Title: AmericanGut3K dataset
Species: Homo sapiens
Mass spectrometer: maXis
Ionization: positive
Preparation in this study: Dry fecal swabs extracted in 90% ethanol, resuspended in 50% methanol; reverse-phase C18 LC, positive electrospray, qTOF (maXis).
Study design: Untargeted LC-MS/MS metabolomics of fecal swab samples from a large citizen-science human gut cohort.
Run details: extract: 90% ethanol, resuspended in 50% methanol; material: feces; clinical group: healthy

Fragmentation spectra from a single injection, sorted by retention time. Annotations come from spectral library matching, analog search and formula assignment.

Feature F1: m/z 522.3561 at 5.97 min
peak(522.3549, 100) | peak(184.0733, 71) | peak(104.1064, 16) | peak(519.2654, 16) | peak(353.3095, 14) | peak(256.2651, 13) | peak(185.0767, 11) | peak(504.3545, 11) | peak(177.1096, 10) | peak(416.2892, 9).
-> [M+H]+ of LPC 18:1, C26H52NO7P (rule-based lipid annotation).
Annotated peaks: 104.1064: C5H14NO+ | 184.0733: C5H15NO4P+ | 416.2892: C22H43NO4P+ | 522.3549: precursor

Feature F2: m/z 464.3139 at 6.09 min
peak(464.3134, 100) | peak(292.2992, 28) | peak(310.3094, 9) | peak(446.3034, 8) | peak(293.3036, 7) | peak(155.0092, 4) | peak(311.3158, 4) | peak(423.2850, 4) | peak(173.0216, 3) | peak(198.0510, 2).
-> Likely formula C23H46NO6P ([M+H]+, ion C23H47NO6P+). Class: Glycerophospholipids. Confidence 0.95.
Annotated peaks: 155.0092: C3H8O5P+ | 173.0216: C3H10O6P+ | 198.0510: C5H13NO5P+ | 292.2992: C20H38N+ | 310.3094: C20H40NO+ | 423.2850: C21H44O6P+ loss of C2H3N | 446.3034: C23H45NO5P+ loss of H2O | 464.3134: precursor
Ranked candidates for C23H46NO6P [M+H]+: CCCCCC=CCC=CCCCCCCCCNCCOP(=O)(O)OCC(O)CO (in silico) 0.14 | not listed 0.86

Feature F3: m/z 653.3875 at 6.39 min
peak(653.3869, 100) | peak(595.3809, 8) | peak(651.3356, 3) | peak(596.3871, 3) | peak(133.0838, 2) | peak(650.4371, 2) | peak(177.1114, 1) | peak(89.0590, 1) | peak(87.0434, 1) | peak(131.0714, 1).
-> Composition C33H58NaO11+; not identified further. Another ion of the same compound would help confirm this. Confidence 0.95.
Annotated peaks: 87.0434: C4H7O2+ | 89.0590: C4H9O2+ | 177.1114: C8H17O4+ | 653.3869: precursor

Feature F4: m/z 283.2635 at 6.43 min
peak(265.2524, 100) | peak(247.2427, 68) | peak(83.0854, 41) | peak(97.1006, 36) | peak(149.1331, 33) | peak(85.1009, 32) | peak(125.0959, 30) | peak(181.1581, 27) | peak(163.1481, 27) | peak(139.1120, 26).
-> Composition C18H35O2+; not identified further. Confidence 1.00.
Annotated peaks: 83.0854: C6H11+ | 85.1009: C6H13+ | 97.1006: C7H13+ | 125.0959: C8H13O+ | 139.1120: C9H15O+ | 149.1331: C11H17+ | 181.1581: C12H21O+ | 247.2427: C18H31+ loss of 2 H2O | 265.2524: C18H33O+ loss of H2O

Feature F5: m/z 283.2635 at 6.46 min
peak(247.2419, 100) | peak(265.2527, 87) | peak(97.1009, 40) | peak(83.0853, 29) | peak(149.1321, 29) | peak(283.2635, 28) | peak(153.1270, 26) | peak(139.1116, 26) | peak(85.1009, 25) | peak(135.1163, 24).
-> Composition C18H35O2+; not identified further. Confidence 1.00.
Annotated peaks: 83.0853: C6H11+ | 85.1009: C6H13+ | 97.1009: C7H13+ | 135.1163: C10H15+ | 139.1116: C9H15O+ | 149.1321: C11H17+ | 153.1270: C10H17O+ | 247.2419: C18H31+ loss of 2 H2O | 265.2527: C18H33O+ loss of H2O | 283.2635: precursor

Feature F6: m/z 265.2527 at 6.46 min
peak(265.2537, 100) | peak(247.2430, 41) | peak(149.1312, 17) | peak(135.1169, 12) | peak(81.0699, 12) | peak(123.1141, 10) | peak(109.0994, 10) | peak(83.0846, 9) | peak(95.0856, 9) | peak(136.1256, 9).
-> Composition C18H33O+; not identified further. Confidence 1.00.
Annotated peaks: 81.0699: C6H9+ | 83.0846: C6H11+ | 95.0856: C7H11+ | 135.1169: C10H15+ | 149.1312: C11H17+ | 247.2430: C18H31+ loss of H2O | 265.2537: precursor

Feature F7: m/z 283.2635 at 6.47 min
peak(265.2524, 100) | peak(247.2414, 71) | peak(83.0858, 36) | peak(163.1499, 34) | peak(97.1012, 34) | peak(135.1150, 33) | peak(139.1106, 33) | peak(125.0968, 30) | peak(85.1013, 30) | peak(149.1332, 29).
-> Composition C18H35O2+; not identified further. Confidence 1.00.
Annotated peaks: 83.0858: C6H11+ | 85.1013: C6H13+ | 97.1012: C7H13+ | 125.0968: C8H13O+ | 139.1106: C9H15O+ | 149.1332: C11H17+ | 247.2414: C18H31+ loss of 2 H2O | 265.2524: C18H33O+ loss of H2O

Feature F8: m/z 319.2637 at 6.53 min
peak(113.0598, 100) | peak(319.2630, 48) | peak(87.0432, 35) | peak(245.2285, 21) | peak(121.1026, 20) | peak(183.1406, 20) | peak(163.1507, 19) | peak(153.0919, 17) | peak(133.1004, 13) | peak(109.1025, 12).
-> Composition C21H35O2+; not identified further. Confidence 0.99.
Annotated peaks: 87.0432: C4H7O2+ | 113.0598: C6H9O2+ | 133.1004: C10H13+ | 319.2630: precursor
Ranked candidates for C21H34O2 [M+H]+: 3alpha-hydroxy-5alpha-pregnan-20-one, CC(=O)C1CCC2C3CCC4CC(O)CCC4(C)C3CCC12C 0.32 | CC(=O)OC1CCC2C3CCC4CCCCC4(C)C3CCC12C 0.07 | CCOC(=O)C=C(CC=C(C)C)CCC=C(C)CCC=C(C)C 0.06 | not listed 0.55

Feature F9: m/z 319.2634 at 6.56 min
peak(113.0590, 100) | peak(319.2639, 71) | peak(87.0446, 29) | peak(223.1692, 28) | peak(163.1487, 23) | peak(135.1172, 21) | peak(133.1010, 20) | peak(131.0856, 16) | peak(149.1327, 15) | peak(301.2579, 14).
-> Composition C21H35O2+; not identified further. Confidence 0.93.
Annotated peaks: 87.0446: C4H7O2+ | 113.0590: C6H9O2+ | 131.0856: C10H11+ | 133.1010: C10H13+ | 135.1172: C10H15+ | 149.1327: C11H17+ | 163.1487: C12H19+ | 223.1692: C14H23O2+ loss of C7H12 | 319.2639: precursor

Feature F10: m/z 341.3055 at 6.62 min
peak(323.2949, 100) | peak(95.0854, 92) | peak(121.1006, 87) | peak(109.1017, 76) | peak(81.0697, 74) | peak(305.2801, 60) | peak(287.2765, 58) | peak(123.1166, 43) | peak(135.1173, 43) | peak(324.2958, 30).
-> Likely formula C21H40O3 ([M+H]+, ion C21H41O3+). Confidence 0.97.
Annotated peaks: 81.0697: C6H9+ | 95.0854: C7H11+ | 109.1017: C8H13+ | 121.1006: C9H13+ | 123.1166: C9H15+ | 135.1173: C10H15+ | 323.2949: C21H39O2+ loss of H2O
Ranked candidates for C21H40O3 [M+H]+: henicosa-12,15-diene-1,2,4-triol, CCCCCC=CCC=CCCCCCCCC(O)CC(O)CO 0.27 | henicosa-12,15-diene-1,2,3-triol, CCCCCC=CCC=CCCCCCCCCC(O)C(O)CO 0.05 | not listed 0.68

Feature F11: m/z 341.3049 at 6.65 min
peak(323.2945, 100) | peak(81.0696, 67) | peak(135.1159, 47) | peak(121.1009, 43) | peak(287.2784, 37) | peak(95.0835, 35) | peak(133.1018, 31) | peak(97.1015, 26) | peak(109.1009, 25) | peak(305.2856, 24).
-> Likely formula C21H40O3 ([M+H]+, ion C21H41O3+). Confidence 0.95.
Annotated peaks: 81.0696: C6H9+ | 97.1015: C7H13+ | 109.1009: C8H13+ | 121.1009: C9H13+ | 133.1018: C10H13+ | 135.1159: C10H15+ | 323.2945: C21H39O2+ loss of H2O
Ranked candidates for C21H40O3 [M+H]+: henicosa-12,15-diene-1,2,4-triol, CCCCCC=CCC=CCCCCCCCC(O)CC(O)CO 0.27 | henicosa-12,15-diene-1,2,3-triol, CCCCCC=CCC=CCCCCCCCCC(O)C(O)CO 0.05 | not listed 0.68

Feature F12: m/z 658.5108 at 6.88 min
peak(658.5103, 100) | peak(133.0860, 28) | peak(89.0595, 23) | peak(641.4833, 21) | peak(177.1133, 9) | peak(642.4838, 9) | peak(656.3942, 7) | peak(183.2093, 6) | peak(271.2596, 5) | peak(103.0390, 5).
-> Composition C33H72NO11+; not identified further. Class: Organooxygen compounds. Confidence 0.93.
Annotated peaks: 89.0595: C4H9O2+ | 103.0390: C4H7O3+ | 133.0860: C6H13O3+ | 177.1133: C11H15NO+• | 183.2093: C13H27+ | 641.4833: C33H69O11+ loss of NH3 | 658.5103: precursor

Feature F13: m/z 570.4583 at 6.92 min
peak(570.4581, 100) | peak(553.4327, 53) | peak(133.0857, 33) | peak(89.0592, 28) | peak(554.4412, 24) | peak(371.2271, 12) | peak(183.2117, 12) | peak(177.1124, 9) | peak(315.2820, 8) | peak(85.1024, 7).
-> Likely formula C29H60O9 ([M+NH4]+, ion C29H64NO9+). Class: Organooxygen compounds. Confidence 0.92.
Annotated peaks: 89.0592: C4H9O2+ | 133.0857: C6H13O3+ | 177.1124: C8H17O4+ | 371.2271: C16H35O9+ | 553.4327: C29H61O9+ loss of NH3 | 570.4581: precursor
Ranked candidates for C29H60O9 [M+NH4]+: CCCCCCCCCCCCCOCCOCCOCCOCCOCCOCCOCCOCCO 0.33 | CC(C)CCCCCCCCCCOCCOCCOCCOCCOCCOCCOCCOCCO 0.07 | not listed 0.60

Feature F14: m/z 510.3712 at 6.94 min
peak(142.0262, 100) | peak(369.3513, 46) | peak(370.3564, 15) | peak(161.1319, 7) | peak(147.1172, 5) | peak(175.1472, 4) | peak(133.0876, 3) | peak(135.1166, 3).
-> C29H52NO4P, [M+H]+: CC12CCC3C(CC=C4CC(OP(=O)(O)OCCN)CCC43C)C1CCC2C(C)CCCC(C)C or an isomer (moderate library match).
Annotated peaks: 135.1166: C10H15+ | 142.0262: C2H9NO4P+ | 147.1172: C11H15+ | 161.1319: C12H17+ | 175.1472: C13H19+ | 369.3513: C27H45+

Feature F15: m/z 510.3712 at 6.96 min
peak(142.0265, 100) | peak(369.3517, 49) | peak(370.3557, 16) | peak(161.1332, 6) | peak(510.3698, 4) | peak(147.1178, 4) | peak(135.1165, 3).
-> C29H52NO4P, [M+H]+: CC(C)CCCC(C)C1CCC2C3CC=C4CC(OP(=O)(O)OCCN)CCC4(C)C3CCC12C or an isomer (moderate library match).
Annotated peaks: 135.1165: C10H15+ | 142.0265: C2H9NO4P+ | 369.3517: C27H45+ | 510.3698: precursor

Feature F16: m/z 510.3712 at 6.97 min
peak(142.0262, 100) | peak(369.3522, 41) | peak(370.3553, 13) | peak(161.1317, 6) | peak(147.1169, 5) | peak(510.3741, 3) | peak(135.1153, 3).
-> [M+H]+ of C29H52NO4P; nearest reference CC(C)CCCC(C)C1CCC2C3CC=C4CC(OP(=O)(O)OCCN)CCC4(C)C3CCC12C, or a close isomer.
Annotated peaks: 142.0262: C2H9NO4P+ | 147.1169: C11H15+ | 161.1317: C12H17+ | 369.3522: C27H45+ | 510.3741: precursor

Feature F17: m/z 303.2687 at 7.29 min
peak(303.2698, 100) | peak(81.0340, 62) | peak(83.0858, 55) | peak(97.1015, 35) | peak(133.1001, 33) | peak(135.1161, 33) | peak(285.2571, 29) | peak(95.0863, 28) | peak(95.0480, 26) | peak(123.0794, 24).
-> Tentative composition C21H35O+. Confidence 0.77.
Annotated peaks: 81.0340: C5H5O+ | 83.0858: C6H11+ | 95.0480: C6H7O+ | 95.0863: C7H11+ | 97.1015: C7H13+ | 123.0794: C8H11O+ | 133.1001: C10H13+ | 135.1161: C10H15+ | 285.2571: C21H33+ loss of H2O | 303.2698: precursor

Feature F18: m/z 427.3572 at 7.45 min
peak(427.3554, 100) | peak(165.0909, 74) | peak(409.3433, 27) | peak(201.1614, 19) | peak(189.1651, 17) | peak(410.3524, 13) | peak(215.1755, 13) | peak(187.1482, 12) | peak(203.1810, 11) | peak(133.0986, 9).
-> Composition C29H47O2+; not identified further. Confidence 0.98.
Annotated peaks: 165.0909: C10H13O2+ | 187.1482: C14H19+ | 409.3433: C29H45O+ loss of H2O | 410.3524: C29H46O+• | 427.3554: precursor

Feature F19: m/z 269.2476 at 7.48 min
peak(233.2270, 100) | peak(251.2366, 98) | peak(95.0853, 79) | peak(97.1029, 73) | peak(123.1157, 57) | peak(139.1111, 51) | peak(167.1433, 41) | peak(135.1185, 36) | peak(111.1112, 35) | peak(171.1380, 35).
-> Composition C17H33O2+; not identified further. Confidence 0.99.
Annotated peaks: 95.0853: C7H11+ | 123.1157: C9H15+ | 139.1111: C9H15O+ | 167.1433: C11H19O+ | 171.1380: C10H19O2+ loss of C7H14 | 233.2270: C17H29+ loss of 2 H2O | 251.2366: C17H31O+ loss of H2O

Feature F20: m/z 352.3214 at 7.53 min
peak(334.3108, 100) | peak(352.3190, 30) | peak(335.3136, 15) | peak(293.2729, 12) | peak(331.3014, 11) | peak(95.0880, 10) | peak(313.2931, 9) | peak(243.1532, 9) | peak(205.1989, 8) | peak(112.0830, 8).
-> Composition C22H42NO2+; not identified further. Confidence 0.92.
Annotated peaks: 334.3108: C22H40NO+ loss of H2O | 352.3190: precursor

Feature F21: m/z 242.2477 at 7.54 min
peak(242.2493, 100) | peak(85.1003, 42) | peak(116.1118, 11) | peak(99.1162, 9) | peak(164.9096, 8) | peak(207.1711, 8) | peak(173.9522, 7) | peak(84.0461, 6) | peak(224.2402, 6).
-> Composition C15H32NO+; not identified further. Confidence 0.97.
Annotated peaks: 85.1003: C6H13+ | 99.1162: C7H15+ | 242.2493: precursor

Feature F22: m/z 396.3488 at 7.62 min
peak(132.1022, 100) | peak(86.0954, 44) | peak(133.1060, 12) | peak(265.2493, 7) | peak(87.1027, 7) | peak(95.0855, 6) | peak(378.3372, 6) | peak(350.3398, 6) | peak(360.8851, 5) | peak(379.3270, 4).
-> C24H45NO3, [M+H]+: FA 18:1 amide of leucine or an isomer (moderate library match).
Annotated peaks: 86.0954: C5H12N+ | 95.0855: C7H11+ | 132.1022: C6H14NO2+ | 350.3398: C23H44NO+ loss of CH2O2

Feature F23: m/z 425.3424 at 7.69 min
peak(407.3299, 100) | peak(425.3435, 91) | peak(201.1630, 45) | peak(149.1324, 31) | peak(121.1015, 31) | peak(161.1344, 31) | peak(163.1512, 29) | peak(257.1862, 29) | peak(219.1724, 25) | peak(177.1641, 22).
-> Composition C29H45O2+; not identified further. Confidence 1.00.
Annotated peaks: 121.1015: C9H13+ | 149.1324: C11H17+ | 177.1641: C13H21+ | 201.1630: C15H21+ | 407.3299: C29H43O+ loss of H2O | 425.3435: precursor

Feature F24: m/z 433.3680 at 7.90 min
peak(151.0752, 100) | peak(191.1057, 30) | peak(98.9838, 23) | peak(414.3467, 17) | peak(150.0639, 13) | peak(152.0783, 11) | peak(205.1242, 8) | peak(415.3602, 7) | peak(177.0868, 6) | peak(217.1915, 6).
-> Composition C28H49O3+; not identified further. Class: Prenol lipids. Confidence 0.90.
Annotated peaks: 151.0752: C9H11O2+ | 191.1057: C12H15O2+ | 414.3467: C28H46O2+•
Ranked candidates for C28H48O3 [M+H]+: 13'-Hydroxy-gamma-tocopherol, Cc1c(O)cc2c(c1C)OC(C)(CCCC(C)CCCC(C)CCCC(C)CO)CC2 0.10 | not listed 0.90

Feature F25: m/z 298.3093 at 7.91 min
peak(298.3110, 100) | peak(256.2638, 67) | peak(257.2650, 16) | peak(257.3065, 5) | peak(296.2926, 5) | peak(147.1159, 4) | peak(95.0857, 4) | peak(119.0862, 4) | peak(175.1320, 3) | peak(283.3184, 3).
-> Likely formula C19H39NO ([M+H]+, ion C19H40NO+). Class: Fatty Acyls. Confidence 0.94.
Annotated peaks: 95.0857: C7H11+ | 256.2638: C16H34NO+ loss of C3H6 | 298.3110: precursor
Ranked candidates for C19H39NO [M+H]+: Palmitoylisopropylamide, CCCCCCCCCCCCCCCC(=O)NC(C)C 0.30 | Hexadecanoic acid propylamide, CCCCCCCCCCCCCCCC(=O)NCCC 0.03 | not listed 0.67

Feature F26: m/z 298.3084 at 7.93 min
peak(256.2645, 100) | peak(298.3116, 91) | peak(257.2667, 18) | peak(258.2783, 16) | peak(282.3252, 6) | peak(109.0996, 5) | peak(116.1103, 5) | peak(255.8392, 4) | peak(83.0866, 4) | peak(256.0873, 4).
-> Likely formula C19H39NO ([M+H]+, ion C19H40NO+). Class: Fatty Acyls. Confidence 0.97.
Annotated peaks: 256.2645: C16H34NO+ loss of C3H6 | 258.2783: C16H36NO+ loss of C3H4 | 298.3116: precursor
Ranked candidates for C19H39NO [M+H]+: Palmitoylisopropylamide, CCCCCCCCCCCCCCCC(=O)NC(C)C 0.30 | Hexadecanoic acid propylamide, CCCCCCCCCCCCCCCC(=O)NCCC 0.03 | not listed 0.67

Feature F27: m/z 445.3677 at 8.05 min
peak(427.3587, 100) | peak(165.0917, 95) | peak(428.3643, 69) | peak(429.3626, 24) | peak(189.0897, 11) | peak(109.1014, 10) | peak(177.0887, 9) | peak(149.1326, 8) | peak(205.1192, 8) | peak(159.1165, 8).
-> Composition C29H49O3+; not identified further. Class: Prenol lipids. Confidence 1.00.
Annotated peaks: 109.1014: C8H13+ | 149.1326: C11H17+ | 159.1165: C12H15+ | 165.0917: C10H13O2+ | 189.0897: C12H13O2+ | 427.3587: C29H47O2+ loss of H2O | 428.3643: C29H48O2+•

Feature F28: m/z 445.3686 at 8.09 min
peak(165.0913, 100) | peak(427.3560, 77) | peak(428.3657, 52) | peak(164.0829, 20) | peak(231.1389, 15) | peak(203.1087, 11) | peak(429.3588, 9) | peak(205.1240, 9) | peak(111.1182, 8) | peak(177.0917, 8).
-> Composition C29H49O3+; not identified further. Class: Prenol lipids. Confidence 1.00.
Annotated peaks: 164.0829: C10H12O2+• | 165.0913: C10H13O2+ | 177.0917: C11H13O2+ | 231.1389: C15H19O2+ | 427.3560: C29H47O2+ loss of H2O | 428.3657: C29H48O2+•

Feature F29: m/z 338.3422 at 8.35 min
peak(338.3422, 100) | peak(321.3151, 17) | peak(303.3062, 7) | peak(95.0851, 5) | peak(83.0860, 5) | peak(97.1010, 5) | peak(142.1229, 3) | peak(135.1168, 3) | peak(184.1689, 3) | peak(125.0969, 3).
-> Lipid FA 22:1 amide (C22H43NO, [M+H]+), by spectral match. Class: fatty acid amide.
Annotated peaks: 83.0860: C6H11+ | 95.0851: C7H11+ | 97.1010: C7H13+ | 135.1168: C10H15+ | 142.1229: C8H16NO+ | 184.1689: C11H22NO+ | 321.3151: C22H41O+ loss of NH3 | 338.3422: precursor

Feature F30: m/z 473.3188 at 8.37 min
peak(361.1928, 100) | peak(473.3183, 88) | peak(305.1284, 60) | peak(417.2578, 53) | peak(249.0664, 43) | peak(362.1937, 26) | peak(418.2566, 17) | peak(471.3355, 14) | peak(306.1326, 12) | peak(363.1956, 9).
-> Likely formula C29H45O3P ([M+H]+, ion C29H46O3P+). Class: Benzene and substituted derivatives. Confidence 0.92.
Annotated peaks: 249.0664: C13H14O3P+ | 305.1284: C17H22O3P+ | 361.1928: C21H30O3P+ | 473.3183: precursor
Ranked candidates for C29H45O3P [M+H]+: CC(C)(C)c1ccc(OP(C)(=O)Oc2ccc(C(C)(C)C)cc2C(C)(C)C)c(C(C)(C)C)c1 0.25 | bis(2,4-ditert-butylphenyl) methyl phosphite, COP(Oc1ccc(C(C)(C)C)cc1C(C)(C)C)Oc1ccc(C(C)(C)C)cc1C(C)(C)C 0.14 | Cc1cc(C(C)(C)C)c(OP(O)Oc2ccc(C(C)(C)C)cc2C(C)(C)C)c(C(C)(C)C)c1 0.11 | not listed 0.50

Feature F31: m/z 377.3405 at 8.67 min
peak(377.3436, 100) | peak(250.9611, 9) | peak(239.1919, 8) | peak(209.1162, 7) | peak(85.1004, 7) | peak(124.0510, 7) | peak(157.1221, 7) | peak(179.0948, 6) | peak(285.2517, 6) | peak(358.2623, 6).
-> Not annotated.

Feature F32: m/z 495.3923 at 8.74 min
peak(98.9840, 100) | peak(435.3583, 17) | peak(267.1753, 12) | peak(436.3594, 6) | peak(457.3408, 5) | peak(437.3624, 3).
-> Unknown.

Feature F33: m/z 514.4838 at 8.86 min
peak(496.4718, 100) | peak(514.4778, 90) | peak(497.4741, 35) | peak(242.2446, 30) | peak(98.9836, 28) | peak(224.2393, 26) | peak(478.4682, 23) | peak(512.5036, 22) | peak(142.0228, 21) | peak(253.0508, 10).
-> Unknown.

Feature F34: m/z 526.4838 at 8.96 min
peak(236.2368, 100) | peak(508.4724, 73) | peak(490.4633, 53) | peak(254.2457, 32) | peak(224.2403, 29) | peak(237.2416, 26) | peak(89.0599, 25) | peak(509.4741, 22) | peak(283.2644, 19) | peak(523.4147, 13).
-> Composition C32H64NO4+; not identified further. Confidence 0.99.
Annotated peaks: 236.2368: C16H30N+ | 254.2457: C16H32NO+ | 283.2644: C18H35O2+ | 490.4633: C32H60NO2+ loss of 2 H2O | 508.4724: C32H62NO3+ loss of H2O

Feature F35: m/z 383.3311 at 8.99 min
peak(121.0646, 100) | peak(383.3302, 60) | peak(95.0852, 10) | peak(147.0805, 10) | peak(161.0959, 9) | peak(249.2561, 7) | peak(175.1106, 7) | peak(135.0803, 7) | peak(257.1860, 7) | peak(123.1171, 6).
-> Composition C27H43O+; not identified further. Confidence 0.93.
Annotated peaks: 95.0852: C7H11+ | 121.0646: C8H9O+ | 123.1171: C9H15+ | 135.0803: C9H11O+ | 147.0805: C10H11O+ | 161.0959: C11H13O+ | 175.1106: C12H15O+ | 249.2561: C18H33+ | 383.3302: precursor

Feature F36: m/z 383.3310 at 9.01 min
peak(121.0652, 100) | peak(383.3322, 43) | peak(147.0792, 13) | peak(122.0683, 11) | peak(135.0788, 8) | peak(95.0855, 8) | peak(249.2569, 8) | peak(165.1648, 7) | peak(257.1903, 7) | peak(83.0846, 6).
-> Composition C27H43O+; not identified further. Confidence 0.93.
Annotated peaks: 83.0846: C6H11+ | 95.0855: C7H11+ | 121.0652: C8H9O+ | 147.0792: C10H11O+ | 249.2569: C18H33+ | 257.1903: C18H25O+ | 383.3322: precursor

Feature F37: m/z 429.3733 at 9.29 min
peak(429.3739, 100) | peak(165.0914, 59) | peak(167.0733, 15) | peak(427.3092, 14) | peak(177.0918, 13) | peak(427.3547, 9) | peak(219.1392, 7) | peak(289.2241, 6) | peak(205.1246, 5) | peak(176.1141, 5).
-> Composition C29H49O2+; not identified further. Confidence 0.97.
Annotated peaks: 165.0914: C10H13O2+ | 177.0918: C11H13O2+ | 429.3739: precursor

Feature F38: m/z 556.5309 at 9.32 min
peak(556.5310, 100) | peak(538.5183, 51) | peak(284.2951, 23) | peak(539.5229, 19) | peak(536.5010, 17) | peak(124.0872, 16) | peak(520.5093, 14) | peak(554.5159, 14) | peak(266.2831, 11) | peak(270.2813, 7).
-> Likely formula C34H69NO4 ([M+H]+, ion C34H70NO4+). Class: Sphingolipids. Confidence 0.99.
Annotated peaks: 266.2831: C18H36N+ | 284.2951: C18H38NO+ | 520.5093: C34H66NO2+ loss of 2 H2O | 538.5183: C34H68NO3+ loss of H2O | 556.5310: precursor
